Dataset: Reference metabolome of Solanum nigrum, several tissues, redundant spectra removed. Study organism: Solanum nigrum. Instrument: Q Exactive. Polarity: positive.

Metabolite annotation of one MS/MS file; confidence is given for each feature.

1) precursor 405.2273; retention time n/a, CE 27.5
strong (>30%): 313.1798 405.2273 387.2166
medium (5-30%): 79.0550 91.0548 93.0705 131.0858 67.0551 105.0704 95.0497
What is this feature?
Composition C23H33O6+; not identified further.
Fragment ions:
- 405.2273: C23H33O6+ (precursor)
- 387.2166: C23H31O5+ loss of H2O
- 313.1798: C20H25O3+ loss of C3H8O3
- 131.0858: C10H11+
- 105.0704: C8H9+
- 95.0497: C6H7O+
- 93.0705: C7H9+
- 91.0548: C7H7+
- 79.0550: C6H7+
- 67.0551: C5H7+

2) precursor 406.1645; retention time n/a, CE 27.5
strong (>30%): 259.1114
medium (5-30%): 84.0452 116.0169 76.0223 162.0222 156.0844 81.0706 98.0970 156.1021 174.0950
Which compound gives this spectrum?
C16H28N3O7S+; most likely C16H27N3O7S as [M+H]+. No structure assigned.
Fragment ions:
- 259.1114: C11H19N2O3S+
- 174.0950: C8H16NOS+
- 162.0222: C5H8NO3S+
- 156.1021: C8H14NO2+
- 156.0844: C8H14NS+
- 116.0169: C4H6NOS+
- 98.0970: C6H12N+
- 84.0452: C4H6NO+
- 81.0706: C6H9+
- 76.0223: C2H6NS+
Chance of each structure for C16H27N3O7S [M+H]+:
- CCCC(CC=O)SCC(NC(=O)CCC(N)C(=O)O)C(=O)NCC(=O)O, p=0.30
- other, p=0.70

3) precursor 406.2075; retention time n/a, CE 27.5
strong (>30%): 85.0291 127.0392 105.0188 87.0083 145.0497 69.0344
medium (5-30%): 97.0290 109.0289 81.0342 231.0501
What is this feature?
C18H32NO9+; most likely C18H28O9 as [M+NH4]+. No structure assigned.
Fragment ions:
- 231.0501: C9H11O7+
- 145.0497: C6H9O4+
- 127.0392: C6H7O3+
- 109.0289: C6H5O2+
- 105.0188: C3H5O4+
- 97.0290: C5H5O2+
- 87.0083: C3H3O3+
- 85.0291: C4H5O2+
- 81.0342: C5H5O+
- 69.0344: C4H5O+

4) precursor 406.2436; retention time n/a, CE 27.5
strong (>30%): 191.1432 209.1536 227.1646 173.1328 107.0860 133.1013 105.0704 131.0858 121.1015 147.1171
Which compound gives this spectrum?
Composition C19H36NO8+; not identified further.
Fragment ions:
- 227.1646: C13H23O3+
- 209.1536: C13H21O2+
- 191.1432: C13H19O+
- 173.1328: C13H17+
- 147.1171: C11H15+
- 133.1013: C10H13+
- 131.0858: C10H11+
- 121.1015: C9H13+
- 107.0860: C8H11+
- 105.0704: C8H9+

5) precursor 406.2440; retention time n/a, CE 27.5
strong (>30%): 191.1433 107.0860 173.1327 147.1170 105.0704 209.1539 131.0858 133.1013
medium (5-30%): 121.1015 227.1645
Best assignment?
C19H36NO8+; most likely C19H32O8 as [M+NH4]+. No structure assigned.
Fragment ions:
- 227.1645: C13H23O3+
- 209.1539: C13H21O2+
- 191.1433: C13H19O+
- 173.1327: C13H17+
- 147.1170: C11H15+
- 133.1013: C10H13+
- 131.0858: C10H11+
- 121.1015: C9H13+
- 107.0860: C8H11+
- 105.0704: C8H9+

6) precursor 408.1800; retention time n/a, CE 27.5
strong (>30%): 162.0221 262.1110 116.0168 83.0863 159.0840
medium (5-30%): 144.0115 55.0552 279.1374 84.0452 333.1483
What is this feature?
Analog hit: S-hexyl-glutathione | CCCCCCSCC(NC(=O)CCC(N)C(=O)O)C(=O)NCC(=O)O | [M+H]+ | delta +15.9949 | +O. 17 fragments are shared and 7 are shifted. So [M+H]+ of C16H29N3O7S. The formula is firmer than the structure.
Fragment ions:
- 333.1483: C14H25N2O5S+ loss of C2H5NO2
- 279.1374: C11H23N2O4S+
- 262.1110: C11H20NO4S+
- 162.0221: C5H8NO3S+
- 159.0840: C8H15OS+
- 144.0115: C5H6NO2S+
- 116.0168: C4H6NOS+
- 84.0452: C4H6NO+
- 83.0863: C6H11+
- 55.0552: C4H7+

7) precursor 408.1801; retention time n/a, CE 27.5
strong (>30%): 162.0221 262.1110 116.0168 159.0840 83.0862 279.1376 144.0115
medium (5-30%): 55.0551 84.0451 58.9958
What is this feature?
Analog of S-hexyl-glutathione (CCCCCCSCC(NC(=O)CCC(N)C(=O)O)C(=O)NCC(=O)O); mass difference +15.9949, +O. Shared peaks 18, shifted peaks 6. That gives C16H29N3O7S ([M+H]+). The scaffold is a hypothesis.
Fragment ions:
- 279.1376: C11H23N2O4S+
- 262.1110: C11H20NO4S+
- 162.0221: C5H8NO3S+
- 159.0840: C8H15OS+
- 144.0115: C5H6NO2S+
- 116.0168: C4H6NOS+
- 84.0451: C4H6NO+
- 83.0862: C6H11+
- 58.9958: C2H3S+
- 55.0551: C4H7+

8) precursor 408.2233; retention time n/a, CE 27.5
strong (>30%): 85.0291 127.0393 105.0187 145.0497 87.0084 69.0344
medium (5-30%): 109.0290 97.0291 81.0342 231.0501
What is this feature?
C18H34NO9+; most likely C18H30O9 as [M+NH4]+. No structure assigned.
Fragment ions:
- 145.0497: C6H9O4+
- 127.0393: C6H7O3+
- 109.0290: C6H5O2+
- 105.0187: C3H5O4+
- 97.0291: C5H5O2+
- 87.0084: C3H3O3+
- 85.0291: C4H5O2+
- 81.0342: C5H5O+
- 69.0344: C4H5O+

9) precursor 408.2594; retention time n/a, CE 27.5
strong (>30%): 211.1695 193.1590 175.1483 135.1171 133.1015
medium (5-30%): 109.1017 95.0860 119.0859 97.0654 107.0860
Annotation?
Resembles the [M+NH4]+ spectrum of a known compound (CC(=O)CCC1=C(C)C(OC2OC(CO)C(O)C(O)C2O)C(O)CC1(C)C, m/z 406.2435); the precursor differs by +H2. 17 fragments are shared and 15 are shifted. Likely C19H34O8, observed as [M+NH4]+. The scaffold is a hypothesis.
Fragment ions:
- 211.1695: C13H23O2+
- 193.1590: C13H21O+
- 175.1483: C13H19+
- 135.1171: C10H15+
- 133.1015: C10H13+
- 119.0859: C9H11+
- 109.1017: C8H13+
- 107.0860: C8H11+
- 97.0654: C6H9O+
- 95.0860: C7H11+

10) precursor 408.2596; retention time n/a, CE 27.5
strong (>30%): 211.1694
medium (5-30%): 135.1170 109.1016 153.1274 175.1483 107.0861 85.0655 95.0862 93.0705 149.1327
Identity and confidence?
Level 3: related to the [M+NH4]+ ion of 2-[2-[(Z)-pent-2-enyl]-3-[3,4,5-trihydroxy-6-(hydroxymethyl)oxan-2-yl]oxycyclopentyl]acetic acid, CCC=CCC1C(CC(=O)O)CCC1OC1OC(CO)C(O)C(O)C1O, with +CH4 (+16.0313 Da). (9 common, 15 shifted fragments) That gives C19H34O8 ([M+NH4]+). The link is tentative.
Fragment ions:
- 211.1694: C13H23O2+
- 175.1483: C13H19+
- 153.1274: C10H17O+
- 149.1327: C11H17+
- 135.1170: C10H15+
- 109.1016: C8H13+
- 107.0861: C8H11+
- 95.0862: C7H11+
- 93.0705: C7H9+
- 85.0655: C5H9O+

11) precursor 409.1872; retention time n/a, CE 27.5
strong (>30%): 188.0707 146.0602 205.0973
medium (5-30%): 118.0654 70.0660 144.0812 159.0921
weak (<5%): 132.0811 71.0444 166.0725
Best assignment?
Composition C22H25N4O4+; not identified further.
Fragment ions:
- 205.0973: C11H13N2O2+
- 188.0707: C11H10NO2+
- 159.0921: C10H11N2+
- 146.0602: C9H8NO+
- 144.0812: C10H10N+
- 132.0811: C9H10N+
- 118.0654: C8H8N+
- 70.0660: C4H8N+
Chance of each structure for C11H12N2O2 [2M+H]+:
- Tryptophan, NC(Cc1c[nH]c2ccccc12)C(=O)O, p=0.30
- other, p=0.70

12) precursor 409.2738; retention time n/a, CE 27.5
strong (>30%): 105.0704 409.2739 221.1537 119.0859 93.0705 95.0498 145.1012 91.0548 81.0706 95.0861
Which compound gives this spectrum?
Composition C27H37O3+; not identified further.
Fragment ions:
- 409.2739: C27H37O3+ (precursor)
- 221.1537: C14H21O2+
- 145.1012: C11H13+
- 119.0859: C9H11+
- 105.0704: C8H9+
- 95.0861: C7H11+
- 95.0498: C6H7O+
- 93.0705: C7H9+
- 91.0548: C7H7+
- 81.0706: C6H9+

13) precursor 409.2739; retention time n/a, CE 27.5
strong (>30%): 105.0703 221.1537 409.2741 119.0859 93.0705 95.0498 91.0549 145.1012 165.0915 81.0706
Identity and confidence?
Composition C27H37O3+; not identified further.
Fragment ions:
- 409.2741: C27H37O3+ (precursor)
- 221.1537: C14H21O2+
- 165.0915: C10H13O2+
- 145.1012: C11H13+
- 119.0859: C9H11+
- 105.0703: C8H9+
- 95.0498: C6H7O+
- 93.0705: C7H9+
- 91.0549: C7H7+
- 81.0706: C6H9+

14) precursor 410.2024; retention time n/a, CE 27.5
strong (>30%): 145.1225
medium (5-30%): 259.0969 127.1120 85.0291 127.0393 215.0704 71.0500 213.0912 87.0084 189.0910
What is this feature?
C17H32NO10+; most likely C17H28O10 as [M+NH4]+. No structure assigned.
Fragment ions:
- 215.0704: C13H11O3+
- 213.0912: C14H13O2+
- 189.0910: C12H13O2+
- 145.1225: C8H17O2+
- 127.1120: C8H15O+
- 127.0393: C6H7O3+
- 87.0084: C3H3O3+
- 85.0291: C4H5O2+
- 71.0500: C4H7O+
Chance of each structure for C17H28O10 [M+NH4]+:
- CCCCCC(=O)CCOC1OC(COC(=O)CC(=O)O)C(O)C(O)C1O (in silico), p=0.21
- other, p=0.79

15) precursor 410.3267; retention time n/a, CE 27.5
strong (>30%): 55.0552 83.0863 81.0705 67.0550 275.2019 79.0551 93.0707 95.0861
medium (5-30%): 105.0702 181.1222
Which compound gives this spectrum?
C24H44NO4+; most likely C24H40O4 as [M+NH4]+. No structure assigned.
Fragment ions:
- 181.1222: C11H17O2+
- 105.0702: C8H9+
- 95.0861: C7H11+
- 93.0707: C7H9+
- 83.0863: C6H11+
- 81.0705: C6H9+
- 79.0551: C6H7+
- 67.0550: C5H7+
- 55.0552: C4H7+

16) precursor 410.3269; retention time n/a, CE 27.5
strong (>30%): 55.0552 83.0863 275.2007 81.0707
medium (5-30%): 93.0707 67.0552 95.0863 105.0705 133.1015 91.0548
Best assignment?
C24H44NO4+; most likely C24H40O4 as [M+NH4]+. No structure assigned.
Fragment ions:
- 133.1015: C10H13+
- 105.0705: C8H9+
- 95.0863: C7H11+
- 93.0707: C7H9+
- 91.0548: C7H7+
- 83.0863: C6H11+
- 81.0707: C6H9+
- 67.0552: C5H7+
- 55.0552: C4H7+

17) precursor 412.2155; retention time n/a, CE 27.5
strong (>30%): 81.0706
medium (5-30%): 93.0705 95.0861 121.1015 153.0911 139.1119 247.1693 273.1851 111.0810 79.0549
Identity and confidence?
Composition C21H34NO5S+; not identified further.
Fragment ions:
- 273.1851: C18H25O2+
- 247.1693: C16H23O2+
- 153.0911: C9H13O2+
- 139.1119: C9H15O+
- 121.1015: C9H13+
- 111.0810: C7H11O+
- 95.0861: C7H11+
- 93.0705: C7H9+
- 81.0706: C6H9+
- 79.0549: C6H7+

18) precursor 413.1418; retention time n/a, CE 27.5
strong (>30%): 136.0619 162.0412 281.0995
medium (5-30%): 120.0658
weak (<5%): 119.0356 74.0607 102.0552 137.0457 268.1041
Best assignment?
N6-Threonylcarbamoyladenosine, C15H20N6O8, [M+H]+, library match (level 2). SMILES CC(O)C(NC(=O)Nc1ncnc2c1ncn2C1OC(CO)C(O)C1O)C(=O)O.
Fragment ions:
- 281.0995: C10H13N6O4+
- 162.0412: C6H4N5O+
- 136.0619: C5H6N5+ protonated adenine
- 120.0658: C4H10NO3+
- 119.0356: C5H3N4+
- 102.0552: C4H8NO2+
- 74.0607: C3H8NO+

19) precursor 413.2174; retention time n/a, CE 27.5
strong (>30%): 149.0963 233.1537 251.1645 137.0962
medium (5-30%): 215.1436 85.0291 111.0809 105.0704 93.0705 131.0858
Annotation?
C21H33O8+; most likely C21H32O8 as [M+H]+. No structure assigned. Likely class: Prenol lipids.
Fragment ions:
- 251.1645: C15H23O3+
- 233.1537: C15H21O2+
- 215.1436: C15H19O+
- 149.0963: C10H13O+
- 137.0962: C9H13O+
- 131.0858: C10H11+
- 111.0809: C7H11O+
- 105.0704: C8H9+
- 93.0705: C7H9+
- 85.0291: C4H5O2+

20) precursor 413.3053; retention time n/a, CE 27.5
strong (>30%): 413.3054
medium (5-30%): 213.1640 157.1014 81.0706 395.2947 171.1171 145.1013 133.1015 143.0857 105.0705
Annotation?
Composition C27H41O3+; not identified further.
Fragment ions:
- 413.3054: C27H41O3+ (precursor)
- 395.2947: C27H39O2+ loss of H2O
- 213.1640: C16H21+
- 171.1171: C13H15+
- 157.1014: C12H13+
- 145.1013: C11H13+
- 143.0857: C11H11+
- 133.1015: C10H13+
- 105.0705: C8H9+
- 81.0706: C6H9+
